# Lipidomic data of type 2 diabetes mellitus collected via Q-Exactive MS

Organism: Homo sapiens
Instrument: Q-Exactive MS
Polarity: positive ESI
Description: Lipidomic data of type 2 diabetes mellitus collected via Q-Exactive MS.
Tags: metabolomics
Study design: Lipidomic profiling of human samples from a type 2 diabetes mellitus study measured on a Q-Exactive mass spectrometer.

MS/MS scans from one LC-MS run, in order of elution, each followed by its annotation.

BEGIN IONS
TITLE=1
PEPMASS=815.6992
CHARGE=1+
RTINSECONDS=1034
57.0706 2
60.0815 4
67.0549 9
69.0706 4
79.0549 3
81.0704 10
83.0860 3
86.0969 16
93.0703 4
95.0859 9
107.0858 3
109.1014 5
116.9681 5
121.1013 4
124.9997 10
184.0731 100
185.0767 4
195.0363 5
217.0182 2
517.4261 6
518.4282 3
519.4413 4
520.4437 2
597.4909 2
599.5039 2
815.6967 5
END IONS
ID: Fragments: 184.0731 C5H15NO4P+, 86.0969 C5H12N+. sphingomyelin; SM 42:1;O2; C47H95N2O6P; [M+H]+.

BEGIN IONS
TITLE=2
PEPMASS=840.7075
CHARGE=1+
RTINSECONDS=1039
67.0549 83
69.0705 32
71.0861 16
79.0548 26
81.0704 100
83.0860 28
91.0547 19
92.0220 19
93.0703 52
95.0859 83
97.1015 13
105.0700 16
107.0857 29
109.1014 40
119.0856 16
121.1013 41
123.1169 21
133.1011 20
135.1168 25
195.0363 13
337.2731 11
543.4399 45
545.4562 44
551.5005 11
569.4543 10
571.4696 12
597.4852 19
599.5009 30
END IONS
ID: [M+NH4]+ of TG 50:6, C53H90O6 (rule-based lipid annotation). Sum composition; the individual chains are not resolved.

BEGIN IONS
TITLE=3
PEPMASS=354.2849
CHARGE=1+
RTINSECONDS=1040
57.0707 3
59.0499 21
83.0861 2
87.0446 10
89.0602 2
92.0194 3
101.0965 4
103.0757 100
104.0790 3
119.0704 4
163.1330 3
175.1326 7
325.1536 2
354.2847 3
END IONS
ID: Assigned ions: 175.1326 C9H19O3+, 103.0757 C5H11O2+, 87.0446 C4H7O2+, 59.0499 C3H7O+. Likely formula C17H36O6 ([M+NH4]+, ion C17H40NO6+). Likely class: Organooxygen compounds.
Candidates for C17H36O6 [M+NH4]+, with the chance of each: 0.42 CCCCOCCOCCOCOCCOCCOCCCC | 0.58 something else

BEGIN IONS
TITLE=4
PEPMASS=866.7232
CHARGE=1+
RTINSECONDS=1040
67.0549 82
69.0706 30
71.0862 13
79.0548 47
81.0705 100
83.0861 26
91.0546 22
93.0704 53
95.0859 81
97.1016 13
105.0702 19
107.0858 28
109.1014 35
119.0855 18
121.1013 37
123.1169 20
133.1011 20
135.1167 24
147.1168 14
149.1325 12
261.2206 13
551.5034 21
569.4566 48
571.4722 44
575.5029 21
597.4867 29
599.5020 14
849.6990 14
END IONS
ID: Fragments: 95.0859 C7H11+, 81.0705 C6H9+, 67.0549 C5H7+. Level 3: TG 52:7 | C55H92O6 | [M+NH4]+.

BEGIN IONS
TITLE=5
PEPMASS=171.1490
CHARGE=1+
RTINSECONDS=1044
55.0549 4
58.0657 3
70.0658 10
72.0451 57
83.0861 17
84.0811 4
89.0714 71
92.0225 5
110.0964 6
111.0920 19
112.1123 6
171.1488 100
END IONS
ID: Fragment formulas: 111.0920 C6H11N2+, 89.0714 C3H9N2O+, 72.0451 C3H6NO+. Likely formula C9H18N2O ([M+H]+, ion C9H19N2O+).
Candidates for C9H18N2O [M+H]+, with the chance of each: 0.28 3-Cyclohexyl-1,1-dimethylurea, CN(C)C(=O)NC1CCCCC1 | 0.72 something else

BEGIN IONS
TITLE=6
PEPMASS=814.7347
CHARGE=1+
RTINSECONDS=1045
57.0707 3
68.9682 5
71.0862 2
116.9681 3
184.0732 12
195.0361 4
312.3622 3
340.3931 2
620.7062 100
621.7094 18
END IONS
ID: No confident match or formula.

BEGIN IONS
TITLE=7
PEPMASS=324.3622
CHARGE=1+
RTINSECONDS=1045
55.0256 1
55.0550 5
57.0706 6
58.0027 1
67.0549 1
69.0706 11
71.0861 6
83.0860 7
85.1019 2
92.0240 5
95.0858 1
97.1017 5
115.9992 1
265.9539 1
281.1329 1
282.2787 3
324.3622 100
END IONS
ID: The ion is C22H46N+.

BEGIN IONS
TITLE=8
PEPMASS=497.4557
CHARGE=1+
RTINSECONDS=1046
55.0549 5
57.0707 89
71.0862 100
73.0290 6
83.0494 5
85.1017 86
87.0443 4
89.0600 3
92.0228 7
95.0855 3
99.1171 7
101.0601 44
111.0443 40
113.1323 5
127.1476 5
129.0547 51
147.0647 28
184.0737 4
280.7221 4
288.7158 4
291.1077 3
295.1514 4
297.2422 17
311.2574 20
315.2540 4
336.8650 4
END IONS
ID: The ion is C31H61O4+. Likely class: Fatty Acyls.

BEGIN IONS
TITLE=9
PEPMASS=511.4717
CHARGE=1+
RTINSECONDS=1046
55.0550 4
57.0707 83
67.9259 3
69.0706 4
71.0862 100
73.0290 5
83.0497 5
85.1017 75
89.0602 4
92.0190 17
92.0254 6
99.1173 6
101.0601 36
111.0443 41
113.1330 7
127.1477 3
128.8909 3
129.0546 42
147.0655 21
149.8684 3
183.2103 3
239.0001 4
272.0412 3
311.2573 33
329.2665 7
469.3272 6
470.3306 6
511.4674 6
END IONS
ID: Fragment formulas: 129.0546 C6H9O3+, 111.0443 C6H7O2+, 101.0601 C5H9O2+, 85.1017 C6H13+, 71.0862 C5H11+, 57.0707 C4H9+. The ion is C32H63O4+. Likely class: Fatty Acyls.

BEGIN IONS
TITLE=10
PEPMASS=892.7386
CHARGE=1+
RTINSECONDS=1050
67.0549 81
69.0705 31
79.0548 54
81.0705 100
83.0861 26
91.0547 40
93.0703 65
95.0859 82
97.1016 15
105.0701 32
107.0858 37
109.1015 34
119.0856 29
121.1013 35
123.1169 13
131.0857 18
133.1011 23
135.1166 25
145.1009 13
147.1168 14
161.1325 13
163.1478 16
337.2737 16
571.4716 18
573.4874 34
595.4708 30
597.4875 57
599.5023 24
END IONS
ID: Peaks explained: 95.0859 C7H11+, 81.0705 C6H9+. [M+NH4]+ of TG 54:8, C57H94O6 (rule-based lipid annotation).

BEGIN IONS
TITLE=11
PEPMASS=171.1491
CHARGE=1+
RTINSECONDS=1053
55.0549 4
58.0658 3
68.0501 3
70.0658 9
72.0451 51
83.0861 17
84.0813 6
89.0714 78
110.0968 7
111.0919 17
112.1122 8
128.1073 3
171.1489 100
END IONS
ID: Main product ions: 89.0714 C3H9N2O+, 83.0861 C6H11+, 72.0451 C3H6NO+. Likely formula C9H18N2O ([M+H]+, ion C9H19N2O+).
Candidates for C9H18N2O [M+H]+, with the chance of each: 0.28 3-Cyclohexyl-1,1-dimethylurea, CN(C)C(=O)NC1CCCCC1 | 0.72 something else

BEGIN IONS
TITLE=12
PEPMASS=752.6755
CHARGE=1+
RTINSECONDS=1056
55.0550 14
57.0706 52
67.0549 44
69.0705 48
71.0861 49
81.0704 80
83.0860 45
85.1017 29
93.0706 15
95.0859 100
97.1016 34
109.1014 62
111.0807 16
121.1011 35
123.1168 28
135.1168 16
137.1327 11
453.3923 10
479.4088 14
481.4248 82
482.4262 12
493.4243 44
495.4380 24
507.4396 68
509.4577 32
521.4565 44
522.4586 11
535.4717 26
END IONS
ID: Level 3: TG 43:1 | C46H86O6 | [M+NH4]+.

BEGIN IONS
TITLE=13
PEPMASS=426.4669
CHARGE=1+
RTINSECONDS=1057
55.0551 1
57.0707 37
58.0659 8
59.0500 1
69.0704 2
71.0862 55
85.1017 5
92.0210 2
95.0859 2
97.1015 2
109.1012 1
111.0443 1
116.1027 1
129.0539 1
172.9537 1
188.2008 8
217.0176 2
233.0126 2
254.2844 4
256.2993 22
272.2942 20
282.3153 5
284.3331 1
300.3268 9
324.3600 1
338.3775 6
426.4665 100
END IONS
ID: Fragment formulas: 71.0862 C5H11+, 57.0707 C4H9+. The ion is C28H60NO+.

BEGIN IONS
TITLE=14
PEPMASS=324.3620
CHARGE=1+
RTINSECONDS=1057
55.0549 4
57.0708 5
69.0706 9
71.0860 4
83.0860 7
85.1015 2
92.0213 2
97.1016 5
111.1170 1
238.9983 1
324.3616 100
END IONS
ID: Fragment formulas: 97.1016 C7H13+, 83.0860 C6H11+, 71.0860 C5H11+, 69.0706 C5H9+, 57.0708 C4H9+, 55.0549 C4H7+. The ion is C22H46N+.

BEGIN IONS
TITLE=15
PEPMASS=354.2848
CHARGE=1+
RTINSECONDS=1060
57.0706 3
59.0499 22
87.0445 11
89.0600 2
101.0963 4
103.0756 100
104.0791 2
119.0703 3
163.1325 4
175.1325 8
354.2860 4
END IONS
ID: Likely formula C17H36O6 ([M+NH4]+, ion C17H40NO6+). Likely class: Organooxygen compounds.
Candidates for C17H36O6 [M+NH4]+, with the chance of each: 0.42 CCCCOCCOCCOCOCCOCCOCCCC | 0.58 something else

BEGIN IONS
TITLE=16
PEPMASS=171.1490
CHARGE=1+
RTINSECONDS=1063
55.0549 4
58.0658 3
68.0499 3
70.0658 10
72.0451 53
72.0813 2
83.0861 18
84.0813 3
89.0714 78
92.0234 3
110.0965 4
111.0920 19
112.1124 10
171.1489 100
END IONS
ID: Main product ions: 111.0920 C6H11N2+, 89.0714 C3H9N2O+, 83.0861 C6H11+, 72.0451 C3H6NO+. Likely formula C9H18N2O ([M+H]+, ion C9H19N2O+).
Candidates for C9H18N2O [M+H]+, with the chance of each: 0.28 3-Cyclohexyl-1,1-dimethylurea, CN(C)C(=O)NC1CCCCC1 | 0.72 something else

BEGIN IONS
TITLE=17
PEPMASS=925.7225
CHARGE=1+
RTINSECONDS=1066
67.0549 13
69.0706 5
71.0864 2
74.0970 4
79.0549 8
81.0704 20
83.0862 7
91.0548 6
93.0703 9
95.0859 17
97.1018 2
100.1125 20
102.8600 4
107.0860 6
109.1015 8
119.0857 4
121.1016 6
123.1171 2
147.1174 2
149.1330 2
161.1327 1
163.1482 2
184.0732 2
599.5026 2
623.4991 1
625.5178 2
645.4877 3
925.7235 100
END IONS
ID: Fragments: 109.1015 C8H13+, 95.0859 C7H11+, 93.0703 C7H9+, 81.0704 C6H9+, 79.0549 C6H7+, 67.0549 C5H7+. Likely formula C59H98O6 ([M+Na]+, ion C59H98NaO6+). Likely class: Glycerolipids.

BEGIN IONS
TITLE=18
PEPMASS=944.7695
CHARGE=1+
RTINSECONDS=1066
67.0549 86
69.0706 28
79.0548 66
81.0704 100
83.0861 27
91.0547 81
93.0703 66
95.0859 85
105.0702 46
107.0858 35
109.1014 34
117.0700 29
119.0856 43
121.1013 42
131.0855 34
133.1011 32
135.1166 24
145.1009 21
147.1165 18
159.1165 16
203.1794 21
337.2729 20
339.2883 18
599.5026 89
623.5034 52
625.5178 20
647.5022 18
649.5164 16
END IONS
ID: Peaks explained: 95.0859 C7H11+, 91.0547 C7H7+, 81.0704 C6H9+, 67.0549 C5H7+. triacylglycerol; TG 58:10; C61H98O6; [M+NH4]+. Only the total of carbons and double bonds is known.

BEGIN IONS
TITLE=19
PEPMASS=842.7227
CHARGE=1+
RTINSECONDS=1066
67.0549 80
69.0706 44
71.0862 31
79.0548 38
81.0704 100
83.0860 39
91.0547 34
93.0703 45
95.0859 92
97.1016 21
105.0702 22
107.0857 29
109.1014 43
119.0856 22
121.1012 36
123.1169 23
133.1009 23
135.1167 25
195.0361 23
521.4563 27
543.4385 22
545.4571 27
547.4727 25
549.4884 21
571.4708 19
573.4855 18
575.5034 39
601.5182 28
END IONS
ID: [M+NH4]+ of TG 50:5, C53H92O6 (rule-based lipid annotation).

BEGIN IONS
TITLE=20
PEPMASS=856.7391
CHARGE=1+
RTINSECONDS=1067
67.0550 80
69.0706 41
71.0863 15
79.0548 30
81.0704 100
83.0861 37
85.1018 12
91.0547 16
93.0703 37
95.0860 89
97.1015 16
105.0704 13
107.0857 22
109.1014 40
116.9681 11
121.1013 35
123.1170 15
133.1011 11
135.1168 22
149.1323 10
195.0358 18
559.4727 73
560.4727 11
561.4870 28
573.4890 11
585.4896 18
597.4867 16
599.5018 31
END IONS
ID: Level 3: TG 51:5 | C54H94O6 | [M+NH4]+.

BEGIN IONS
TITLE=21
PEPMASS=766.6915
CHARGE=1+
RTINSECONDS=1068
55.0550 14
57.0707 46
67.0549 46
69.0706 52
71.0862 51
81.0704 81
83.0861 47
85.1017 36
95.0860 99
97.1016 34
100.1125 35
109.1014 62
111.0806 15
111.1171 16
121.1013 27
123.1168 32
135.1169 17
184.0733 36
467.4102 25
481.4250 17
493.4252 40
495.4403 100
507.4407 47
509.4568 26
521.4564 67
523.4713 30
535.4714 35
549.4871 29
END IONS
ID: Formula only (level 4): ion C47H92NO6+; adduct uncertain.

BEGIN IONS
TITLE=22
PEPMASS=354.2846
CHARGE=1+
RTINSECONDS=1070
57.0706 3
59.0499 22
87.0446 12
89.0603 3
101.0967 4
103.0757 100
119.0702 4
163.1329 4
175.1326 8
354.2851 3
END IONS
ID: Assigned ions: 103.0757 C5H11O2+, 87.0446 C4H7O2+, 59.0499 C3H7O+. Likely formula C17H36O6 ([M+NH4]+, ion C17H40NO6+). Likely class: Organooxygen compounds.
Candidates for C17H36O6 [M+NH4]+, with the chance of each: 0.42 CCCCOCCOCCOCOCCOCCOCCCC | 0.58 something else
